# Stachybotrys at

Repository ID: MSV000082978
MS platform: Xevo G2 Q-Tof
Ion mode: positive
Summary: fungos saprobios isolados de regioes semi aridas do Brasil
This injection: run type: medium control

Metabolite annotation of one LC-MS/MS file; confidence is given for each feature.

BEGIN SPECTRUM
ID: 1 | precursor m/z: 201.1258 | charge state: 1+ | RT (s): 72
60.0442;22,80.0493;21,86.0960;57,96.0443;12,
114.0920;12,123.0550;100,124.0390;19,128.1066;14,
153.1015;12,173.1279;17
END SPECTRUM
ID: Likely formula C9H16N2O3 ([M+H]+, ion C9H17N2O3+). Confidence 0.84.
Peaks:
- m/z 173.1279 C8H17N2O2+ loss of CO
- m/z 153.1015 C8H13N2O+ loss of CH4O2
- m/z 128.1066 C7H14NO+ loss of C2H3NO2
- m/z 124.0390 C6H6NO2+ loss of C3H11NO
- m/z 123.0550 C6H7N2O+ loss of C3H10O2
- m/z 114.0920 C6H12NO+ loss of C3H5NO2
- m/z 96.0443 C5H6NO+ loss of C4H11NO2
- m/z 86.0960 C5H12N+ loss of C4H5NO3
- m/z 80.0493 C5H6N+ loss of C4H11NO3
- m/z 60.0442 C2H6NO+ loss of C7H11NO2
Candidates, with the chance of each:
- CC(C)CC1N=C(O)C(CO)N=C1O as [M+H]+: 39%
- Cyclo-(Ile-Ser), CCC(C)C1NC(=O)C(CO)NC1=O as [M+H]+: 9%
- Serylleucine, CC(C)CC(NC(=O)C(N)CO)C(=O)O as [M+H-H2O]+: 4%
- other: 48%

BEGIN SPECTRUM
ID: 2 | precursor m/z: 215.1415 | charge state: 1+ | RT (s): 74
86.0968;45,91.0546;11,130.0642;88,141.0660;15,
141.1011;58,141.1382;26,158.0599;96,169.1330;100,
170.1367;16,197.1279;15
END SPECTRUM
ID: Likely formula C10H18N2O3 ([M+H]+, ion C10H19N2O3+). Confidence 0.96.
Peaks:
- m/z 197.1279 C10H17N2O2+ loss of H2O
- m/z 169.1330 C9H17N2O+ loss of CH2O2
- m/z 141.1382 C8H17N2+ loss of C2H2O3
- m/z 141.1011 C7H13N2O+ loss of C3H6O2
- m/z 141.0660 C6H9N2O2+ loss of C4H10O
- m/z 130.0642 C9H8N+ loss of CH11NO3
- m/z 91.0546 C7H7+ loss of C3H12N2O3
- m/z 86.0968 C5H12N+ loss of C5H7NO3
Candidates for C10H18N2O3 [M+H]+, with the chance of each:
- CC(C)CC1NC(=O)C(C(C)O)NC1=O: 7%
- CC(C)CC1NC(C(C)C(=O)O)NC1=O: 4%
- 3-butan-2-yl-6-(1-hydroxyethyl)piperazine-2,5-dione, CCC(C)C1NC(=O)C(C(C)O)NC1=O (in silico): 3%
- other: 86%

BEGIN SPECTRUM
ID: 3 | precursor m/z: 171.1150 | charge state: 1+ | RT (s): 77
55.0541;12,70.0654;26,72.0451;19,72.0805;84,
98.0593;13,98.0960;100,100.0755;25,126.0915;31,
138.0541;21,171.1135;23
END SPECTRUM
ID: Likely formula C8H14N2O2 ([M+H]+, ion C8H15N2O2+). Confidence 0.95.
Peaks:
- m/z 171.1135 C8H15N2O2+ (precursor)
- m/z 126.0915 C7H12NO+ loss of CH3NO
- m/z 100.0755 C5H10NO+ loss of C3H5NO
- m/z 98.0960 C6H12N+ loss of C2H3NO2
- m/z 98.0593 C5H8NO+ loss of C3H7NO
- m/z 72.0805 C4H10N+ loss of C4H5NO2
- m/z 72.0451 C3H6NO+ loss of C5H9NO
- m/z 70.0654 C4H8N+ loss of C4H7NO2
- m/z 55.0541 C4H7+ loss of C4H8N2O2
Candidates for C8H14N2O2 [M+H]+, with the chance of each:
- 2-methyl-5-propan-2-yl-2,5-dihydropyrazine-3,6-diol, CC1N=C(O)C(C(C)C)N=C1O: 11%
- other: 89%

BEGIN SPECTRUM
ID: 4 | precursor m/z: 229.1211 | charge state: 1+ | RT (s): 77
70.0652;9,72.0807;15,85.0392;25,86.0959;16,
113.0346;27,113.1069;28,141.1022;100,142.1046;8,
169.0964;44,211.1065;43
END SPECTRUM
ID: Likely formula C10H16N2O4 ([M+H]+, ion C10H17N2O4+). Class: Carboxylic acids and derivatives. Confidence 0.95.
Peaks:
- m/z 211.1065 C10H15N2O3+ loss of H2O
- m/z 169.0964 C8H13N2O2+ loss of C2H4O2
- m/z 141.1022 C7H13N2O+ loss of C3H4O3
- m/z 113.1069 C6H13N2+ loss of C4H4O4
- m/z 113.0346 C4H5N2O2+ loss of C6H12O2
- m/z 86.0959 C5H12N+ loss of C5H5NO4
- m/z 85.0392 C3H5N2O+ loss of C7H12O3
- m/z 72.0807 C4H10N+ loss of C6H7NO4
- m/z 70.0652 C4H8N+ loss of C6H9NO4
Candidates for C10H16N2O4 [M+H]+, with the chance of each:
- CC(C)CC1NC(=O)C(CC(=O)O)NC1=O: 17%
- 2-(5-butan-2-yl-3,6-dioxopiperazin-2-yl)acetic acid, CCC(C)C1NC(=O)C(CC(=O)O)NC1=O (in silico): 4%
- other: 79%

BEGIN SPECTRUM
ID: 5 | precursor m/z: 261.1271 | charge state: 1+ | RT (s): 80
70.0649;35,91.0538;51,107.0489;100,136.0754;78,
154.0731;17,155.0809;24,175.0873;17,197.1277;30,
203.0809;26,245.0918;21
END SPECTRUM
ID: The ion is C14H17N2O3+. Class: Carboxylic acids and derivatives. May be an in-source fragment. Confidence 1.00.
Peaks:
- m/z 245.0918 C13H13N2O3+ loss of CH4
- m/z 203.0809 C11H11N2O2+ loss of C3H6O
- m/z 175.0873 C10H11N2O+ loss of C4H6O2
- m/z 155.0809 C7H11N2O2+ loss of C7H6O
- m/z 154.0731 C7H10N2O2+•
- m/z 136.0754 C8H10NO+ loss of C6H7NO2
- m/z 107.0489 C7H7O+ loss of C7H10N2O2
- m/z 91.0538 C7H7+ loss of C7H10N2O3
- m/z 70.0649 C4H8N+ loss of C10H9NO3

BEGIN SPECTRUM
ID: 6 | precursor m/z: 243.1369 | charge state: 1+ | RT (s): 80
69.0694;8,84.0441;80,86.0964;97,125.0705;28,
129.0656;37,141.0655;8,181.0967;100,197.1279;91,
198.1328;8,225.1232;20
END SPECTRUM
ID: The ion is C11H19N2O4+. Class: Carboxylic acids and derivatives. Confidence 1.00.
Peaks:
- m/z 225.1232 C11H17N2O3+ loss of H2O
- m/z 197.1279 C10H17N2O2+ loss of CH2O2
- m/z 181.0967 C9H13N2O2+ loss of C2H6O2
- m/z 141.0655 C6H9N2O2+ loss of C5H10O2
- m/z 129.0656 C5H9N2O2+ loss of C6H10O2
- m/z 125.0705 C6H9N2O+ loss of C5H10O3
- m/z 86.0964 C5H12N+ loss of C6H7NO4
- m/z 84.0441 C4H6NO+ loss of C7H13NO3
- m/z 69.0694 C5H9+ loss of C6H10N2O4

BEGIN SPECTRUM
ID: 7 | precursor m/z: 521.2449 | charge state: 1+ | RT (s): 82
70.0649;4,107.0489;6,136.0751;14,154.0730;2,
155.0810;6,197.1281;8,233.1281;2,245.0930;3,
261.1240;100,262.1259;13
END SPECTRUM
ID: The ion is C28H33N4O6+. Class: Carboxylic acids and derivatives. Confidence 1.00.
Peaks:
- m/z 261.1240 C14H17N2O3+
- m/z 197.1281 C10H17N2O2+
- m/z 155.0810 C7H11N2O2+
- m/z 136.0751 C8H10NO+
- m/z 107.0489 C7H7O+
- m/z 70.0649 C4H8N+

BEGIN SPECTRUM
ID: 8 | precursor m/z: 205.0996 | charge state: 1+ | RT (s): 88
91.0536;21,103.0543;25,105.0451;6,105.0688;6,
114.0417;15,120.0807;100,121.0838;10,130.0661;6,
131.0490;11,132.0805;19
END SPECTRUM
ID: Likely formula C11H12N2O2 ([M+H]+, ion C11H13N2O2+). Confidence 0.98.
Peaks:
- m/z 132.0805 C9H10N+ loss of C2H3NO2
- m/z 131.0490 C9H7O+ loss of C2H6N2O
- m/z 120.0807 C8H10N+ loss of C3H3NO2
- m/z 105.0688 C8H9+ loss of C3H4N2O2
- m/z 105.0451 C6H5N2+ loss of C5H8O2
- m/z 103.0543 C8H7+ loss of C3H6N2O2
- m/z 91.0536 C7H7+ loss of C4H6N2O2
Candidates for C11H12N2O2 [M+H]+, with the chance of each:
- O=C1CNC(=O)C(Cc2ccccc2)N1: 30%
- 2-(aminomethyl)-4-benzyl-4H-1,3-oxazol-5-one, NCC1=NC(Cc2ccccc2)C(=O)O1: 7%
- NC1=NC(Cc2ccccc2)C(=O)OC1 (in silico): 4%
- other: 59%

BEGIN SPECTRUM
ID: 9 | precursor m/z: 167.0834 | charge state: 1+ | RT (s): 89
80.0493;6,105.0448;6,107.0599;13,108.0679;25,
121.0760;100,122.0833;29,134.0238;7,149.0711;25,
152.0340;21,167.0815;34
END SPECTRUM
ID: Likely formula C8H10N2O2 ([M+H]+, ion C8H11N2O2+). Confidence 0.95.
Peaks:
- m/z 167.0815 C8H11N2O2+ (precursor)
- m/z 149.0711 C8H9N2O+ loss of H2O
- m/z 122.0833 C7H10N2+•
- m/z 121.0760 C7H9N2+ loss of CH2O2
- m/z 108.0679 C6H8N2+•
- m/z 107.0599 C6H7N2+ loss of C2H4O2
- m/z 105.0448 C6H5N2+ loss of C2H6O2
- m/z 80.0493 C5H6N+ loss of C3H5NO2

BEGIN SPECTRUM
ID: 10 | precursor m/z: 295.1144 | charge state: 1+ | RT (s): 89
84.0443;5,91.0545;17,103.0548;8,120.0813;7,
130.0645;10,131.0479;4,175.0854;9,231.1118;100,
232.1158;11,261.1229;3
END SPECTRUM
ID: Likely formula C14H18N2O3S ([M+H]+, ion C14H19N2O3S+). Confidence 0.95.
Peaks:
- m/z 231.1118 C13H15N2O2+ loss of CH4OS
- m/z 175.0854 C10H11N2O+ loss of C4H8O2S
- m/z 131.0479 C9H7O+ loss of C5H12N2O2S
- m/z 130.0645 C9H8N+ loss of C5H11NO3S
- m/z 120.0813 C8H10N+ loss of C6H9NO3S
- m/z 103.0548 C8H7+ loss of C6H12N2O3S
- m/z 91.0545 C7H7+
- m/z 84.0443 C4H6NO+

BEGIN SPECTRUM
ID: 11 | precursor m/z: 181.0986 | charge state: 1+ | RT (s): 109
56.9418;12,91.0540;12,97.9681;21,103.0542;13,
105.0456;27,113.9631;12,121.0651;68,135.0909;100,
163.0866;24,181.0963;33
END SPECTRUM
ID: The ion is C9H13N2O2+. Confidence 0.99.
Peaks:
- m/z 181.0963 C9H13N2O2+ (precursor)
- m/z 163.0866 C9H11N2O+ loss of H2O
- m/z 135.0909 C8H11N2+ loss of CH2O2
- m/z 121.0651 C8H9O+ loss of CH4N2O
- m/z 105.0456 C6H5N2+ loss of C3H8O2
- m/z 103.0542 C8H7+ loss of CH6N2O2
- m/z 91.0540 C7H7+ loss of C2H6N2O2

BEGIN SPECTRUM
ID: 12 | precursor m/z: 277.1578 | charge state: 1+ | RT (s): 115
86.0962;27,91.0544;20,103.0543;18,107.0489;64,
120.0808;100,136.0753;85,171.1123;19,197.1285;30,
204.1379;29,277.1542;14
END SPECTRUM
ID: The ion is C15H21N2O3+. Class: Carboxylic acids and derivatives. Confidence 1.00.
Peaks:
- m/z 277.1542 C15H21N2O3+ (precursor)
- m/z 204.1379 C13H18NO+ loss of C2H3NO2
- m/z 197.1285 C10H17N2O2+ loss of C5H4O
- m/z 171.1123 C8H15N2O2+ loss of C7H6O
- m/z 136.0753 C8H10NO+ loss of C7H11NO2
- m/z 120.0808 C8H10N+ loss of C7H11NO3
- m/z 107.0489 C7H7O+ loss of C8H14N2O2
- m/z 103.0543 C8H7+ loss of C7H14N2O3
- m/z 91.0544 C7H7+ loss of C8H14N2O3
- m/z 86.0962 C5H12N+ loss of C10H9NO3

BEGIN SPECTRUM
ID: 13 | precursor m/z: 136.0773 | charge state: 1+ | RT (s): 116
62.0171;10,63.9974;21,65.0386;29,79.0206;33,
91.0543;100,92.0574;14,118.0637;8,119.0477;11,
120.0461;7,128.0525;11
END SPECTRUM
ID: The ion is C8H10NO+. May be an in-source fragment. Confidence 1.00.
Peaks:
- m/z 91.0543 C7H7+ loss of CH3NO
- m/z 65.0386 C5H5+ loss of C3H5NO

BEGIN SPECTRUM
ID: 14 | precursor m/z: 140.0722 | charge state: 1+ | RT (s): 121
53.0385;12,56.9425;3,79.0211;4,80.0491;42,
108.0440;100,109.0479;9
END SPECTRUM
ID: Likely formula C7H9NO2 ([M+H]+, ion C7H10NO2+). Confidence 0.99.
Peaks:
- m/z 108.0440 C6H6NO+ loss of CH4O
- m/z 80.0491 C5H6N+ loss of C2H4O2
- m/z 53.0385 C4H5+ loss of C3H5NO2
Candidates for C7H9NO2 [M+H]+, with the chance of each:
- 5-(methoxymethyl)-1h-pyrrole-2-carbaldehyde, COCc1ccc(C=O)[nH]1: 18%
- methyl 1,4-dihydropyridine-3-carboxylate, COC(=O)C1=CNC=CC1: 4%
- other: 78%

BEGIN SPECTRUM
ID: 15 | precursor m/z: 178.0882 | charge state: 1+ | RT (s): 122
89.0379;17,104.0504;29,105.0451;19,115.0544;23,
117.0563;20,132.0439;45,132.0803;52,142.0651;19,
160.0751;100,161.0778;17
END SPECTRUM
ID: Likely formula C10H11NO2 ([M+H]+, ion C10H12NO2+). Confidence 0.92.
Peaks:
- m/z 160.0751 C10H10NO+ loss of H2O
- m/z 142.0651 C10H8N+ loss of 2 H2O
- m/z 132.0803 C9H10N+ loss of CH2O2
- m/z 132.0439 C8H6NO+ loss of C2H6O
- m/z 117.0563 C8H7N+•
- m/z 115.0544 C9H7+ loss of CH5NO2
- m/z 104.0504 C7H6N+ loss of C3H6O2
- m/z 89.0379 C7H5+ loss of C3H7NO2
Candidates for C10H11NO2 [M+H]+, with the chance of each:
- 3-hydroxy-1,3,4,5-tetrahydro-1-benzazepin-2-one, O=C1Nc2ccccc2CCC1O: 14%
- 3-(2-hydroxyethyl)-1,3-dihydroindol-2-one, O=C1Nc2ccccc2C1CCO: 4%
- other: 82%

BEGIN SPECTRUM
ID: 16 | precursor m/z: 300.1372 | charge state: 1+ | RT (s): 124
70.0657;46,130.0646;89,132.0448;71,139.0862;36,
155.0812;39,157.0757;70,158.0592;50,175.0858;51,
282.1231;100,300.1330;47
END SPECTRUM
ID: Likely formula C16H17N3O3 ([M+H]+, ion C16H18N3O3+). Confidence 0.99.
Peaks:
- m/z 300.1330 C16H18N3O3+ (precursor)
- m/z 282.1231 C16H16N3O2+ loss of H2O
- m/z 175.0858 C10H11N2O+ loss of C6H7NO2
- m/z 158.0592 C10H8NO+ loss of C6H10N2O2
- m/z 157.0757 C10H9N2+ loss of C6H9NO3
- m/z 155.0812 C7H11N2O2+ loss of C9H7NO
- m/z 139.0862 C7H11N2O+ loss of C9H7NO2
- m/z 132.0448 C8H6NO+ loss of C8H12N2O2
- m/z 130.0646 C9H8N+ loss of C7H10N2O3
- m/z 70.0657 C4H8N+
Candidates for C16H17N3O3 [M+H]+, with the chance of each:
- O=C1C2CC3(O)c4ccccc4NC3N2C(=O)C2CCCN12: 44%
- O=C1NC(CC23OC2Nc2ccccc23)C(=O)N2CCCC12 (in silico): 5%
- other: 51%

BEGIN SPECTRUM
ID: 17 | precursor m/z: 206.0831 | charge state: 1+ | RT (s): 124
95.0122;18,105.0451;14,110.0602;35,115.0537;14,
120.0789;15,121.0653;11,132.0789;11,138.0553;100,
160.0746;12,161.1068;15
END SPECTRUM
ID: Likely formula C11H11NO3 ([M+H]+, ion C11H12NO3+). Confidence 0.84.
Peaks:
- m/z 160.0746 C10H10NO+ loss of CH2O2
- m/z 138.0553 C7H8NO2+ loss of C4H4O
- m/z 121.0653 C8H9O+ loss of C3H3NO2
- m/z 115.0537 C9H7+ loss of C2H5NO3
- m/z 110.0602 C6H8NO+ loss of C5H4O2
- m/z 95.0122 C5H3O2+ loss of C6H9NO

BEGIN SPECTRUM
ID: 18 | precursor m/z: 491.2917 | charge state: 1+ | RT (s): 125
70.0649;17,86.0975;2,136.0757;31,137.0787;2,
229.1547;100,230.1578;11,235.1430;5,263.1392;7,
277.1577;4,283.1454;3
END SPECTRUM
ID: Likely formula C25H38N4O6 ([M+H]+, ion C25H39N4O6+). Confidence 0.96.
Peaks:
- m/z 263.1392 C14H19N2O3+
- m/z 235.1430 C13H19N2O2+
- m/z 229.1547 C11H21N2O3+
- m/z 136.0757 C8H10NO+
- m/z 70.0649 C4H8N+
Candidates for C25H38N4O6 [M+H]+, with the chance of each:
- tyrosyl-l-valyl-l-prolyl-l-leucine, CC(C)CC(NC(=O)C1CCCN1C(=O)C(NC(=O)C(N)Cc1ccc(O)cc1)C(C)C)C(=O)O: 45%
- CCC(C)C(NC(=O)C1CCCN1C(=O)C(NC(=O)C(N)Cc1ccc(O)cc1)C(C)C)C(=O)O (in silico): 4%
- other: 51%

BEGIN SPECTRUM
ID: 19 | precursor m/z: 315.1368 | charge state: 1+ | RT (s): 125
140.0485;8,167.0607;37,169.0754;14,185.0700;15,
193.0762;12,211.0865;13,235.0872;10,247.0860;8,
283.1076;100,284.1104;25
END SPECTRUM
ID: Likely formula C17H18N2O4 ([M+H]+, ion C17H19N2O4+). Confidence 0.94.
Peaks:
- m/z 283.1076 C16H15N2O3+ loss of CH4O
- m/z 247.0860 C16H11N2O+ loss of CH8O3
- m/z 235.0872 C15H11N2O+ loss of C2H8O3
- m/z 211.0865 C13H11N2O+ loss of C4H8O3
- m/z 193.0762 C13H9N2+ loss of C4H10O4
- m/z 185.0700 C11H9N2O+ loss of C6H10O3
- m/z 169.0754 C11H9N2+ loss of C6H10O4
- m/z 167.0607 C11H7N2+ loss of C6H12O4
- m/z 140.0485 C10H6N+ loss of C7H13NO4
Candidates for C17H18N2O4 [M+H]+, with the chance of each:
- COC(CC(=O)c1nccc2c1[nH]c1ccccc12)C(O)CO (in silico): 13%
- other: 87%

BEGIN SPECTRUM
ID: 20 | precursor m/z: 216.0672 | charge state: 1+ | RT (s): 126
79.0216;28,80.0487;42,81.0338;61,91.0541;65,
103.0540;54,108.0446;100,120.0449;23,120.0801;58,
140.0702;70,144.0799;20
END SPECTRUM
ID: Likely formula C12H9NO3 ([M+H]+, ion C12H10NO3+). Confidence 0.83.
Peaks:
- m/z 144.0799 C10H10N+ loss of C2O3
- m/z 120.0449 C7H6NO+ loss of C5H4O2
- m/z 108.0446 C6H6NO+ loss of C6H4O2
- m/z 103.0540 C8H7+ loss of C4H3NO3
- m/z 91.0541 C7H7+ loss of C5H3NO3
- m/z 81.0338 C5H5O+ loss of C7H5NO2
- m/z 80.0487 C5H6N+ loss of C7H4O3

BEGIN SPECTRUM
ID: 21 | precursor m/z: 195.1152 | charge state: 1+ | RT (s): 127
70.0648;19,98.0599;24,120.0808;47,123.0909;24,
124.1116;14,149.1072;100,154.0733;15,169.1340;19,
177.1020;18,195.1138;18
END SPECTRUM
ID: The ion is C10H15N2O2+. May be an in-source fragment. Confidence 0.95.
Peaks:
- m/z 195.1138 C10H15N2O2+ (precursor)
- m/z 177.1020 C10H13N2O+ loss of H2O
- m/z 154.0733 C7H10N2O2+•
- m/z 149.1072 C9H13N2+ loss of CH2O2
- m/z 124.1116 C8H14N+ loss of C2HNO2
- m/z 123.0909 C7H11N2+ loss of C3H4O2
- m/z 120.0808 C8H10N+ loss of C2H5NO2
- m/z 98.0599 C5H8NO+ loss of C5H7NO
- m/z 70.0648 C4H8N+ loss of C6H7NO2

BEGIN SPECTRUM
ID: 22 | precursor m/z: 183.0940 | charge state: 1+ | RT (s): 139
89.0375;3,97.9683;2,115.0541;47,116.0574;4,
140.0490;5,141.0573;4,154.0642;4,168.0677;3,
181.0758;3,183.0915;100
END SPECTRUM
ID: The ion is C12H11N2+. Confidence 1.00.
Peaks:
- m/z 183.0915 C12H11N2+ (precursor)
- m/z 154.0642 C11H8N+ loss of CH3N
- m/z 140.0490 C10H6N+ loss of C2H5N
- m/z 115.0541 C9H7+ loss of C3H4N2
- m/z 89.0375 C7H5+ loss of C5H6N2

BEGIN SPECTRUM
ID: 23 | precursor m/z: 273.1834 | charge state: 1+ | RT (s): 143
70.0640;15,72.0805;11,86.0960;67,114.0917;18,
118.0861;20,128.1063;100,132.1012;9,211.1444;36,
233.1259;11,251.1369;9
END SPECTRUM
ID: Likely formula C13H24N2O4 ([M+H]+, ion C13H25N2O4+). Class: Carboxylic acids and derivatives. Confidence 0.98.
Peaks:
- m/z 211.1444 C11H19N2O2+ loss of C2H6O2
- m/z 132.1012 C6H14NO2+ loss of C7H11NO2
- m/z 128.1063 C7H14NO+ loss of C6H11NO3
- m/z 118.0861 C5H12NO2+ loss of C8H13NO2
- m/z 114.0917 C6H12NO+ loss of C7H13NO3
- m/z 86.0960 C5H12N+ loss of C8H13NO4
- m/z 72.0805 C4H10N+
- m/z 70.0640 C4H8N+
Candidates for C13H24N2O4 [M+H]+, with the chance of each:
- CC(=O)NC(CC(C)C)C(=O)NC(C(=O)O)C(C)C: 14%
- CC(=O)NC(C(=O)NC(CC(C)C)C(=O)O)C(C)C: 5%
- CCCC(NC(=O)C(CC(C)C)NC(C)=O)C(=O)O (in silico): 3%
- other: 78%

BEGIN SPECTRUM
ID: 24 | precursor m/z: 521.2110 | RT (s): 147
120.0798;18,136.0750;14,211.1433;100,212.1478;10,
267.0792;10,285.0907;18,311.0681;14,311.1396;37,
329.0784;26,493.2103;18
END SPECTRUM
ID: Not annotated.

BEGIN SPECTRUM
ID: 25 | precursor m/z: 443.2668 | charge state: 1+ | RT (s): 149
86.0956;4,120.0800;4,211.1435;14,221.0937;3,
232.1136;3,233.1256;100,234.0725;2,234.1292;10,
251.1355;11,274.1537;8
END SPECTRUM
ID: The ion is C22H36N4NaO4+. Confidence 0.97.
Peaks:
- m/z 251.1355 C11H20N2NaO3+ loss of C11H16N2O
- m/z 233.1256 C11H18N2NaO2+
- m/z 211.1435 C11H19N2O2+
- m/z 120.0800 C8H10N+
- m/z 86.0956 C5H12N+

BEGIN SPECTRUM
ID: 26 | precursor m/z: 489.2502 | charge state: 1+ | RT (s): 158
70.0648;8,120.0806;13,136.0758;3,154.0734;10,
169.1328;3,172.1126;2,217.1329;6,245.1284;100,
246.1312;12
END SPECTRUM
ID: The ion is C28H33N4O4+. Class: Carboxylic acids and derivatives. Confidence 0.98.
Peaks:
- m/z 245.1284 C14H17N2O2+
- m/z 217.1329 C13H17N2O+
- m/z 120.0806 C8H10N+
- m/z 70.0648 C4H8N+

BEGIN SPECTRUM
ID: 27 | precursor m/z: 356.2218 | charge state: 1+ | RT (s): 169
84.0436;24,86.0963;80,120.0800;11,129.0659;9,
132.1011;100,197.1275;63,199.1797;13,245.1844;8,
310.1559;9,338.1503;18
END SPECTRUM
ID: The ion is C17H30N3O5+. Confidence 1.00.
Peaks:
- m/z 245.1844 C12H25N2O3+ loss of C5H5NO2
- m/z 199.1797 C11H23N2O+ loss of C6H7NO4
- m/z 197.1275 C10H17N2O2+ loss of C7H13NO3
- m/z 132.1011 C6H14NO2+
- m/z 129.0659 C5H9N2O2+
- m/z 120.0800 C8H10N+
- m/z 86.0963 C5H12N+
- m/z 84.0436 C4H6NO+

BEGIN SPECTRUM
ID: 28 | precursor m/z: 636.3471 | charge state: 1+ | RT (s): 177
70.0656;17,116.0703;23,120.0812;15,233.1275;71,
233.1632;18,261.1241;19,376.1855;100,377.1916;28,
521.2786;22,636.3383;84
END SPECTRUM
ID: Likely formula C34H45N5O7 ([M+H]+, ion C34H46N5O7+). Confidence 0.94.
Peaks:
- m/z 636.3383 C34H46N5O7+ (precursor)
- m/z 376.1855 C19H26N3O5+
- m/z 261.1241 C14H17N2O3+
- m/z 233.1275 C13H17N2O2+
- m/z 120.0812 C8H10N+
- m/z 116.0703 C5H10NO2+
- m/z 70.0656 C4H8N+

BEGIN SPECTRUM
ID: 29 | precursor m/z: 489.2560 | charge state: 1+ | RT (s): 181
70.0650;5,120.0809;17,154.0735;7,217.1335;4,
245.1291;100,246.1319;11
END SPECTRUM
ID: The ion is C28H33N4O4+. Class: Carboxylic acids and derivatives. Confidence 1.00.
Peaks:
- m/z 245.1291 C14H17N2O2+
- m/z 120.0809 C8H10N+
- m/z 70.0650 C4H8N+

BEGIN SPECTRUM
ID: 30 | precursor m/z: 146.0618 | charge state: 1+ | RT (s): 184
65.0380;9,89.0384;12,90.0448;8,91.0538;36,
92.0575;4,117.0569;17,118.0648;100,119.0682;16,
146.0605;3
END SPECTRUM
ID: The ion is C9H8NO+. Confidence 1.00.
Peaks:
- m/z 146.0605 C9H8NO+ (precursor)
- m/z 118.0648 C8H8N+ loss of CO
- m/z 117.0569 C8H7N+•
- m/z 91.0538 C7H7+ loss of C2HNO
- m/z 89.0384 C7H5+ loss of C2H3NO
- m/z 65.0380 C5H5+ loss of C4H3NO

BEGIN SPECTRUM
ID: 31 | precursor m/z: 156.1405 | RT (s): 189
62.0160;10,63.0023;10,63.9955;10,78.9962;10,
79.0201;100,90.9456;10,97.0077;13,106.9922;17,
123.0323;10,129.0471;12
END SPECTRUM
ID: Unknown.

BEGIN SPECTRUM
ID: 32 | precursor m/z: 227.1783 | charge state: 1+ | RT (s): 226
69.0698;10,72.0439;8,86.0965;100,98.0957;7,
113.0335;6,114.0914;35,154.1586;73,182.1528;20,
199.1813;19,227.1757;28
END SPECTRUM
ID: The ion is C12H23N2O2+. Class: Carboxylic acids and derivatives. Confidence 1.00.
Peaks:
- m/z 227.1757 C12H23N2O2+ (precursor)
- m/z 199.1813 C11H23N2O+ loss of CO
- m/z 182.1528 C11H20NO+ loss of CH3NO
- m/z 154.1586 C10H20N+ loss of C2H3NO2
- m/z 114.0914 C6H12NO+ loss of C6H11NO
- m/z 113.0335 C4H5N2O2+ loss of C8H18
- m/z 98.0957 C6H12N+ loss of C6H11NO2
- m/z 86.0965 C5H12N+ loss of C7H11NO2
- m/z 72.0439 C3H6NO+ loss of C9H17NO
- m/z 69.0698 C5H9+ loss of C7H14N2O2

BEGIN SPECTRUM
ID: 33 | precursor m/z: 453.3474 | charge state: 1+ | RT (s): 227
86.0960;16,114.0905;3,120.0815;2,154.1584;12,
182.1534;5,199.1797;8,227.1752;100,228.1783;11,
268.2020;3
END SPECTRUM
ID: The ion is C24H45N4O4+. Class: Carboxylic acids and derivatives. Confidence 1.00.
Peaks:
- m/z 227.1752 C12H23N2O2+
- m/z 199.1797 C11H23N2O+
- m/z 182.1534 C11H20NO+
- m/z 154.1584 C10H20N+
- m/z 86.0960 C5H12N+

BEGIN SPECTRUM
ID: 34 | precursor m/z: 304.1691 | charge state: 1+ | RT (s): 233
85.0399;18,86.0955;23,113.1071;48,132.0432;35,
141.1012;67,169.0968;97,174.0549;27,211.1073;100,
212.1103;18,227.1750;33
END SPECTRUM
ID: Likely formula C16H21N3O3 ([M+H]+, ion C16H22N3O3+). Class: Carboxylic acids and derivatives. Confidence 0.91.
Peaks:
- m/z 211.1073 C10H15N2O3+ loss of C6H7N
- m/z 174.0549 C10H8NO2+ loss of C6H14N2O
- m/z 169.0968 C8H13N2O2+ loss of C8H9NO
- m/z 141.1012 C7H13N2O+ loss of C9H9NO2
- m/z 132.0432 C8H6NO+ loss of C8H16N2O2
- m/z 113.1071 C6H13N2+ loss of C10H9NO3
- m/z 86.0955 C5H12N+
- m/z 85.0399 C3H5N2O+
Candidates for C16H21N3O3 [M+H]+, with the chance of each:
- CC(C)CC1NC(=O)C(CC(=O)Nc2ccccc2)NC1=O (in silico): 16%
- other: 84%

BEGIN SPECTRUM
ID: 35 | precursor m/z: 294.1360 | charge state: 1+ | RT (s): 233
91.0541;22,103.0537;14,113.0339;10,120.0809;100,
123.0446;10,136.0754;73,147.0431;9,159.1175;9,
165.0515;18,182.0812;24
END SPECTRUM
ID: Likely formula C15H19NO5 ([M+H]+, ion C15H20NO5+). Confidence 0.98.
Peaks:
- m/z 182.0812 C9H12NO3+ loss of C6H8O2
- m/z 159.1175 C12H15+ loss of C3H5NO5
- m/z 147.0431 C9H7O2+ loss of C6H13NO3
- m/z 136.0754 C8H10NO+ loss of C7H10O4
- m/z 123.0446 C7H7O2+ loss of C8H13NO3
- m/z 120.0809 C8H10N+ loss of C7H10O5
- m/z 103.0537 C8H7+ loss of C7H13NO5
- m/z 91.0541 C7H7+

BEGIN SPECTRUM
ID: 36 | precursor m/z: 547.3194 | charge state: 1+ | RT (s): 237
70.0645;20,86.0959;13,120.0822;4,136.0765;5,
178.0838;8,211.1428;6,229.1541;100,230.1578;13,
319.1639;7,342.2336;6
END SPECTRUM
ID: Likely formula C28H42N4O7 ([M+H]+, ion C28H43N4O7+). Confidence 0.94.
Peaks:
- m/z 319.1639 C17H23N2O4+
- m/z 229.1541 C11H21N2O3+
- m/z 211.1428 C11H19N2O2+
- m/z 136.0765 C8H10NO+
- m/z 86.0959 C5H12N+
- m/z 70.0645 C4H8N+

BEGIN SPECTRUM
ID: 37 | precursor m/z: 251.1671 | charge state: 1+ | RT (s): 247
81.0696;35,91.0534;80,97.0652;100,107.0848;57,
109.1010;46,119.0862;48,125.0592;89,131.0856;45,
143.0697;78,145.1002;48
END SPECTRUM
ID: The ion is C15H23O3+. Confidence 1.00.
Peaks:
- m/z 145.1002 C11H13+ loss of C4H10O3
- m/z 143.0697 C7H11O3+ loss of C8H12
- m/z 131.0856 C10H11+ loss of C5H12O3
- m/z 125.0592 C7H9O2+ loss of C8H14O
- m/z 119.0862 C9H11+ loss of C6H12O3
- m/z 109.1010 C8H13+ loss of C7H10O3
- m/z 107.0848 C8H11+ loss of C7H12O3
- m/z 97.0652 C6H9O+ loss of C9H14O2
- m/z 91.0534 C7H7+ loss of C8H16O3
- m/z 81.0696 C6H9+ loss of C9H14O3

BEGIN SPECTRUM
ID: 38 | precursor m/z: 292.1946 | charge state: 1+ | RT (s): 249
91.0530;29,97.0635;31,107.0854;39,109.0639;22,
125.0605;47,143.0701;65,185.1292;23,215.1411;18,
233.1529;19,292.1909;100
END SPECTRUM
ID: The ion is C17H26NO3+. Confidence 0.99.
Peaks:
- m/z 292.1909 C17H26NO3+ (precursor)
- m/z 233.1529 C15H21O2+ loss of C2H5NO
- m/z 215.1411 C15H19O+ loss of C2H7NO2
- m/z 143.0701 C7H11O3+ loss of C10H15N
- m/z 125.0605 C7H9O2+ loss of C10H17NO
- m/z 109.0639 C7H9O+ loss of C10H17NO2
- m/z 107.0854 C8H11+ loss of C9H15NO3
- m/z 97.0635 C6H9O+ loss of C11H17NO2
- m/z 91.0530 C7H7+
